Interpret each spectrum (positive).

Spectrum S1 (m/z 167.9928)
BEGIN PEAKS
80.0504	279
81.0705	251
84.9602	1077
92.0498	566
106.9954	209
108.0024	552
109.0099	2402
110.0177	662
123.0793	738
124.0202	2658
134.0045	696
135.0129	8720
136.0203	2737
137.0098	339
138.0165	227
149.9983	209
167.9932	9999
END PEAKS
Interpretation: Neutral formula C7H5NS2 ([M+H]+); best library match 2-Mercaptobenzothiazole, SMILES c12ccccc1sc(=S)[nH]2. Compound class: Benzothiazoles. tR 4.4 min.
Annotated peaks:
167.9932 C7H6NS2+ precursor
136.0203 C7H6NS+ (loss of S)
135.0129 C7H5NS+•
124.0202 C6H6NS+ (loss of CS)
109.0099 C6H5S+ (loss of CHNS)
92.0498 C6H6N+ (loss of CS2)

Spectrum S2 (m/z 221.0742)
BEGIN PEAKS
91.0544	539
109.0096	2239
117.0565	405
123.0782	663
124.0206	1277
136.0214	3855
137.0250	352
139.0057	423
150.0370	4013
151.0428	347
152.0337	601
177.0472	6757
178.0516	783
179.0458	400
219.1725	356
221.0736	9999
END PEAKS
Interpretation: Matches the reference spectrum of 2-(4-Morpholinyl)benzothiazole. Formula C11H12N2OS, ion [M+H]+, structure c1cccc2sc(N3CCOCC3)nc12. Class: Benzothiazoles. tR 5.2 min.
Annotated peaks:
221.0736 C11H13N2OS+ precursor
177.0472 C9H9N2S+ (loss of C2H4O)
150.0370 C8H8NS+ (loss of C3H5NO)
136.0214 C7H6NS+ (loss of C4H7NO)
124.0206 C6H6NS+ (loss of C5H7NO)
109.0096 C6H5S+ (loss of C5H8N2O)

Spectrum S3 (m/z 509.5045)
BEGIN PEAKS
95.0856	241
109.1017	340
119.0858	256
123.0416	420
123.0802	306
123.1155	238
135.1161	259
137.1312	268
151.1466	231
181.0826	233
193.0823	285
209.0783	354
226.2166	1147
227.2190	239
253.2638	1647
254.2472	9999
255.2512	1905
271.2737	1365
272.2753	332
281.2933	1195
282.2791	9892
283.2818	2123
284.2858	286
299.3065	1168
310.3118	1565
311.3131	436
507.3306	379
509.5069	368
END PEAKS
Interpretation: Ion C32H65N2O2+, likely [M+H]+ of C32H64N2O2; structure open. Likely class: Fatty Acyls. tR 11.0 min.
Annotated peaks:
509.5069 C32H65N2O2+ precursor
282.2791 C18H36NO+
281.2933 C18H37N2+
271.2737 C16H35N2O+
254.2472 C16H32NO+
253.2638 C16H33N2+
226.2166 C14H28NO+
Structure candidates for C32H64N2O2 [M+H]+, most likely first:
0.50 N-[2-(tetradecanoylamino)ethyl]hexadecanamide, CCCCCCCCCCCCCCCC(=O)NCCNC(=O)CCCCCCCCCCCCC
0.50 not listed

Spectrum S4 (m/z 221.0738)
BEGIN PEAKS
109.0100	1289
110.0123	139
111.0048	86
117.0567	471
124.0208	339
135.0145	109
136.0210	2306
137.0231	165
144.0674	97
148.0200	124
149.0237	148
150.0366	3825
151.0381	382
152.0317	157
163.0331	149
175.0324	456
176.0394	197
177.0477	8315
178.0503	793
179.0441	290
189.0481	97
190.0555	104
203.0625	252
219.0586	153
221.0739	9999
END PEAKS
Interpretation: Putatively 2-(4-Morpholinyl)benzothiazole (C11H12N2OS, [M+H]+): c1ccc2sc(N3CCOCC3)nc2c1. (Organoheterocyclic compounds / Benzothiazoles). tR 4.7 min.
Annotated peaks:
221.0739 C11H13N2OS+ precursor
203.0625 C11H11N2S+ (loss of H2O)
189.0481 C10H9N2S+ (loss of CH4O)
177.0477 C9H9N2S+ (loss of C2H4O)
175.0324 C9H7N2S+ (loss of C2H6O)
150.0366 C8H8NS+ (loss of C3H5NO)
148.0200 C8H6NS+ (loss of C3H7NO)
136.0210 C7H6NS+ (loss of C4H7NO)
124.0208 C6H6NS+ (loss of C5H7NO)

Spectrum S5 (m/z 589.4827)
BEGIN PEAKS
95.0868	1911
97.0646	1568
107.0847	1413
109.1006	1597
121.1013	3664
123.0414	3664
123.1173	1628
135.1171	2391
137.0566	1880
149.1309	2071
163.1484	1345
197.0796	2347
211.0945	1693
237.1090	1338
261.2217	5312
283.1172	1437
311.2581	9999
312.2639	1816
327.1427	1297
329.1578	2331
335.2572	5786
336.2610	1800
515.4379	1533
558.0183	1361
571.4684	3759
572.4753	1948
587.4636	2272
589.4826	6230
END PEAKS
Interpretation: Ion formula C37H65O5+; adduct and structure open. Likely class: Glycerolipids. tR 9.7 min.
Annotated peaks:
589.4826 C37H65O5+ precursor
572.4753 C37H64O4+•
571.4684 C37H63O4+ (loss of H2O)
335.2572 C21H35O3+
311.2581 C19H35O3+
261.2217 C18H29O+
211.0945 C11H15O4+
197.0796 C10H13O4+
163.1484 C12H19+
135.1171 C10H15+
123.1173 C9H15+
121.1013 C9H13+
109.1006 C8H13+
107.0847 C8H11+
97.0646 C6H9O+

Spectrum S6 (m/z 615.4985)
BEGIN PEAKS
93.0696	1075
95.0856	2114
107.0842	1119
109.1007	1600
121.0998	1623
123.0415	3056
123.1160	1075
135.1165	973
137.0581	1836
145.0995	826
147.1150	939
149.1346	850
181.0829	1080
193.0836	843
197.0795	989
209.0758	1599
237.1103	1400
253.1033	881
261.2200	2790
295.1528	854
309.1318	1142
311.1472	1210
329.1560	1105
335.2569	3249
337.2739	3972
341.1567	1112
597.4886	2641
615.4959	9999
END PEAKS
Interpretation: Ion C39H67O5+, likely [M+H]+ of C39H66O5; structure open. Likely class: Glycerolipids. tR 9.8 min.
Annotated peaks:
615.4959 C39H67O5+ precursor
597.4886 C39H65O4+ (loss of H2O)
337.2739 C21H37O3+
335.2569 C21H35O3+
295.1528 C16H23O5+
261.2200 C18H29O+
197.0795 C10H13O4+
135.1165 C10H15+
123.1160 C9H15+
121.0998 C9H13+
109.1007 C8H13+
107.0842 C8H11+
95.0856 C7H11+
93.0696 C7H9+

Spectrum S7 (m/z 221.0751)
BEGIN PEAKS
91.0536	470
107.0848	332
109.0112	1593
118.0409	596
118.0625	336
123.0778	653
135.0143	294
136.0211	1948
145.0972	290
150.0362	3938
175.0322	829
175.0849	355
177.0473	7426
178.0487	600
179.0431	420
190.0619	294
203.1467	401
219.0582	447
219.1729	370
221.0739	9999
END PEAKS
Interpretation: Level 3: C11H12N2OS | [M+H]+ | 2-(4-Morpholinyl)benzothiazole or isomer | c1ccc2sc(N3CCOCC3)nc2c1. Belongs to Benzothiazoles. tR 5.2 min.
Annotated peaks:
221.0739 C11H13N2OS+ precursor
177.0473 C9H9N2S+ (loss of C2H4O)
175.0322 C9H7N2S+ (loss of C2H6O)
150.0362 C8H8NS+ (loss of C3H5NO)
136.0211 C7H6NS+ (loss of C4H7NO)
109.0112 C6H5S+ (loss of C5H8N2O)

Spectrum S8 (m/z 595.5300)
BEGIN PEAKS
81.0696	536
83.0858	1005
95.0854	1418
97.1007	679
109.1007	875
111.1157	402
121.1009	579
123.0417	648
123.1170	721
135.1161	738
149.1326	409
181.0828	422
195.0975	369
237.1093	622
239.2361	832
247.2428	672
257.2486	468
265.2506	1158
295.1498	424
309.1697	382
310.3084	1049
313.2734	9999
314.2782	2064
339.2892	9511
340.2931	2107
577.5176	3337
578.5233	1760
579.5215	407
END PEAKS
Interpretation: Tentative composition C37H71O5+. tR 10.8 min.
Annotated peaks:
577.5176 C37H69O4+ (loss of H2O)
339.2892 C21H39O3+
313.2734 C19H37O3+
265.2506 C18H33O+
239.2361 C16H31O+
149.1326 C11H17+
135.1161 C10H15+
123.1170 C9H15+
121.1009 C9H13+
111.1157 C8H15+
109.1007 C8H13+
97.1007 C7H13+
95.0854 C7H11+
83.0858 C6H11+
81.0696 C6H9+

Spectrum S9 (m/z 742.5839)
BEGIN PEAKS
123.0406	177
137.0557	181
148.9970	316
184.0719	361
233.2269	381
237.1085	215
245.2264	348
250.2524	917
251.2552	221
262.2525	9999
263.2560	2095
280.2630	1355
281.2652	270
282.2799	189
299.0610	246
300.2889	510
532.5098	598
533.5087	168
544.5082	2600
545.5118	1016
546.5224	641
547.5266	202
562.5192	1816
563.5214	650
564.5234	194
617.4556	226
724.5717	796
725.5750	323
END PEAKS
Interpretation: Ion C42H80NO9+, likely [M+H]+ of C42H79NO9; structure open. Likely class: Sphingolipids. tR 10.3 min.
Annotated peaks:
724.5717 C42H78NO8+ (loss of H2O)
562.5192 C36H68NO3+ (loss of C6H12O6)
546.5224 C36H68NO2+ (loss of C6H12O7)
544.5082 C36H66NO2+ (loss of C6H14O7)
532.5098 C35H66NO2+
300.2889 C18H38NO2+
280.2630 C18H34NO+
262.2525 C18H32N+
250.2524 C17H32N+

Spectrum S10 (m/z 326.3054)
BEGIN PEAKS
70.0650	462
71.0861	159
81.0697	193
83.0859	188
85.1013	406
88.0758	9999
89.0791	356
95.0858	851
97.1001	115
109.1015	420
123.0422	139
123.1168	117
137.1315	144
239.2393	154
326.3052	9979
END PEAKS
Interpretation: Ion formula C20H40NO2+; adduct and structure open. tR 8.9 min.
Annotated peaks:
326.3052 C20H40NO2+ precursor
109.1015 C8H13+
95.0858 C7H11+
88.0758 C4H10NO+
85.1013 C6H13+
70.0650 C4H8N+
Structure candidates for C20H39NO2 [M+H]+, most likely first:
0.11 1-morpholin-4-ylhexadecan-1-one, CCCCCCCCCCCCCCCC(=O)N1CCOCC1
0.89 not listed

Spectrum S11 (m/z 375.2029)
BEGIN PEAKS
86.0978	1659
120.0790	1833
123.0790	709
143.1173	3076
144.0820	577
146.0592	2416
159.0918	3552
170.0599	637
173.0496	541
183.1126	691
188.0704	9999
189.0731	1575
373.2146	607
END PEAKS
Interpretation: Ion C19H27N4O4+, likely [M+H]+ of C19H26N4O4; structure open. tR 4.0 min.
Annotated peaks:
188.0704 C11H10NO2+ (loss of C8H17N3O2)
183.1126 C9H15N2O2+ (loss of C10H12N2O2)
170.0599 C11H8NO+
159.0918 C10H11N2+
146.0592 C9H8NO+
143.1173 C7H15N2O+
Structure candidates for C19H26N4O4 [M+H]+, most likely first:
0.07 CC(C)CC(NC(=O)CN)C(=O)NC(Cc1c[nH]c2ccccc12)C(=O)O
0.04 CCC(C)C(NC(=O)CN)C(=O)NC(Cc1c[nH]c2ccccc12)C(=O)O
0.89 not listed

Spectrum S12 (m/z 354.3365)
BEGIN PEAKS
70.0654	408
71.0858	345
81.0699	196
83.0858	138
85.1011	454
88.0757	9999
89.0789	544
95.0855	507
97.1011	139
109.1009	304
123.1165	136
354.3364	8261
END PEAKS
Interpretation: Ion formula C22H44NO2+; adduct and structure open. tR 9.5 min.
Annotated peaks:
354.3364 C22H44NO2+ precursor
95.0855 C7H11+
88.0757 C4H10NO+
85.1011 C6H13+
70.0654 C4H8N+

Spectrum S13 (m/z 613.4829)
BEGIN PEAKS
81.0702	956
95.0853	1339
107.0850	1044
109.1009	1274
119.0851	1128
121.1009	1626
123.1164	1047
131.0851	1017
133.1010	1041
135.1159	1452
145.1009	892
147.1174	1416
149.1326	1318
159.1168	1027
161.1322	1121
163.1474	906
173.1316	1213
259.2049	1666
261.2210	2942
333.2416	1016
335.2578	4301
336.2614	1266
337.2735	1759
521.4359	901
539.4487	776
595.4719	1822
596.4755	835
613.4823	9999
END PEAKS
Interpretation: Ion formula C39H65O5+; adduct and structure open. Likely class: Glycerolipids. tR 9.5 min.
Annotated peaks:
613.4823 C39H65O5+ precursor
595.4719 C39H63O4+ (loss of H2O)
521.4359 C36H57O2+ (loss of C3H8O3)
337.2735 C21H37O3+
335.2578 C21H35O3+
333.2416 C21H33O3+
261.2210 C18H29O+
259.2049 C18H27O+
173.1316 C13H17+
163.1474 C12H19+
161.1322 C12H17+
159.1168 C12H15+
149.1326 C11H17+
145.1009 C11H13+
135.1159 C10H15+
133.1010 C10H13+
131.0851 C10H11+
123.1164 C9H15+
121.1009 C9H13+
119.0851 C9H11+
109.1009 C8H13+
107.0850 C8H11+
95.0853 C7H11+
81.0702 C6H9+

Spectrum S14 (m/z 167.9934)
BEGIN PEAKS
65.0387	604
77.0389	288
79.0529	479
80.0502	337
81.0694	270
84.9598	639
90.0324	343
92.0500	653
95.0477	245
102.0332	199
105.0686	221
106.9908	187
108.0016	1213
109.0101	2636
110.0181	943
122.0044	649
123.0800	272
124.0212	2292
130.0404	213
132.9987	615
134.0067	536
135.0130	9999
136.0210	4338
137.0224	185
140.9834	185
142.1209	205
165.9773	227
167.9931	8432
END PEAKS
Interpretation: [M+H]+, C7H5NS2, S=c1[nH]c2ccccc2s1, 2-Mercaptobenzothiazole [level 2]. Class: Organoheterocyclic compounds > Benzothiazoles. tR 4.5 min.
Annotated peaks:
167.9931 C7H6NS2+ precursor
136.0210 C7H6NS+ (loss of S)
135.0130 C7H5NS+•
124.0212 C6H6NS+ (loss of CS)
109.0101 C6H5S+ (loss of CHNS)
108.0016 C6H4S+•
92.0500 C6H6N+ (loss of CS2)
77.0389 C6H5+ phenyl
65.0387 C5H5+ (loss of C2HNS2)

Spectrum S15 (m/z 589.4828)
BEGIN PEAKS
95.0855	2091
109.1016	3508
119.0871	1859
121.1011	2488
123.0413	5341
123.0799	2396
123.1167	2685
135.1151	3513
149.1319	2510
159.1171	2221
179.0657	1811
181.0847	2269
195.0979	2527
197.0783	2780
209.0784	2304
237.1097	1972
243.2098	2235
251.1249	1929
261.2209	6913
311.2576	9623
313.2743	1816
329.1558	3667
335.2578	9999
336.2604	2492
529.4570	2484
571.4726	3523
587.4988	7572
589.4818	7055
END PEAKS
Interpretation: Ion C37H65O5+, likely [M+H]+ of C37H64O5; structure open. Likely class: Glycerolipids. tR 10.3 min.
Annotated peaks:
589.4818 C37H65O5+ precursor
571.4726 C37H63O4+ (loss of H2O)
529.4570 C35H61O3+ (loss of C2H4O2)
335.2578 C21H35O3+
313.2743 C19H37O3+
311.2576 C19H35O3+
261.2209 C18H29O+
243.2098 C18H27+
181.0847 C10H13O3+
159.1171 C12H15+
149.1319 C11H17+
123.1167 C9H15+
121.1011 C9H13+
109.1016 C8H13+
95.0855 C7H11+

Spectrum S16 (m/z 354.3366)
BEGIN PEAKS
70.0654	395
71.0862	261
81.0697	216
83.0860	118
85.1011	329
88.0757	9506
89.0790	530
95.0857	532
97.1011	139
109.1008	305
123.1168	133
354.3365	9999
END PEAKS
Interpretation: Ion formula C22H44NO2+; adduct and structure open. tR 9.5 min.
Annotated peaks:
354.3365 C22H44NO2+ precursor
95.0857 C7H11+
88.0757 C4H10NO+
70.0654 C4H8N+

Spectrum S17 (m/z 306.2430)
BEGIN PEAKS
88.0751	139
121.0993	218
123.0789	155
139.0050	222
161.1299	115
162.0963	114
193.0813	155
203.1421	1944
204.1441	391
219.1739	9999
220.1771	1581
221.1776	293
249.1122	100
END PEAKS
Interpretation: Ion formula C19H32NO2+; adduct and structure open. Likely class: Benzene and substituted derivatives. tR 5.1 min.
Annotated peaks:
219.1739 C15H23O+ (loss of C4H9NO)
203.1421 C14H19O+ (loss of C5H13NO)

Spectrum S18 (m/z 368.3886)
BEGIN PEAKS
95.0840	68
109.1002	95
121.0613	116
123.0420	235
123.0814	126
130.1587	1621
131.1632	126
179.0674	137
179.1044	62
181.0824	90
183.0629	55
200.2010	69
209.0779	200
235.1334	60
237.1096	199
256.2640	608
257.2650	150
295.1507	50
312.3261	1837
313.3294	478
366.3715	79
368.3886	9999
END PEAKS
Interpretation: Ion C24H50NO+, likely [M+H]+ of C24H49NO; structure open. Likely class: Fatty Acyls. tR 10.5 min.
Annotated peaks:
368.3886 C24H50NO+ precursor
312.3261 C20H42NO+ (loss of C4H8)
256.2640 C16H34NO+ (loss of C8H16)
130.1587 C8H20N+
109.1002 C8H13+
Structure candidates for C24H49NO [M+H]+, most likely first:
0.29 N,N-dibutylhexadecanamide, CCCCCCCCCCCCCCCC(=O)N(CCCC)CCCC
0.10 CCCCCCCCCCCCCCCC(=O)N(CC(C)C)CC(C)C (in silico)
0.61 not listed

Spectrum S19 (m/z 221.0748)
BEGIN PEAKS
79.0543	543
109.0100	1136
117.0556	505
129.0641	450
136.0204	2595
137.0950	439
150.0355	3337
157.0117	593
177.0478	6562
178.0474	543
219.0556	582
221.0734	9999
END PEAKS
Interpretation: [M+H]+, C11H12N2OS, c1ccc2sc(N3CCOCC3)nc2c1, 2-(4-Morpholinyl)benzothiazole [level 2]. Class: Organoheterocyclic compounds > Benzothiazoles. tR 6.0 min.
Annotated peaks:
221.0734 C11H13N2OS+ precursor
177.0478 C9H9N2S+ (loss of C2H4O)
136.0204 C7H6NS+ (loss of C4H7NO)
109.0100 C6H5S+ (loss of C5H8N2O)

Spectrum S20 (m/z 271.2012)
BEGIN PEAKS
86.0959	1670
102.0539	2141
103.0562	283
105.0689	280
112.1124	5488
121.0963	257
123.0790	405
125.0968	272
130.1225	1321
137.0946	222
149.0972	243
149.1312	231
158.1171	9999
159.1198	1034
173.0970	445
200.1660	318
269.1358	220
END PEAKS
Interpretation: Ion C14H27N2O3+, likely [M+H]+ of C14H26N2O3; structure open. Likely class: Carboxylic acids and derivatives. tR 3.9 min.
Annotated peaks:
158.1171 C8H16NO2+ (loss of C6H11NO)
130.1225 C7H16NO+ (loss of C7H11NO2)
112.1124 C7H14N+ (loss of C7H13NO3)
102.0539 C4H8NO2+ (loss of C10H19NO)
86.0959 C5H12N+ (loss of C9H15NO3)
Structure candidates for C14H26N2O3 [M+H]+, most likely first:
0.45 CC(C)CC(NC(C)C(=O)NC1CCCC1)C(=O)O
0.19 CC(C)CC(NC(C)C(=O)N1CCCCC1)C(=O)O
0.36 not listed

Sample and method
Source given for the study: food metagenome
Acquired on: maXis
Method: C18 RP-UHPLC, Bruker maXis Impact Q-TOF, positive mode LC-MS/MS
Material: food and beverage
Extract: ethanol
Data set: Global Foodomics dataset 3500
Repository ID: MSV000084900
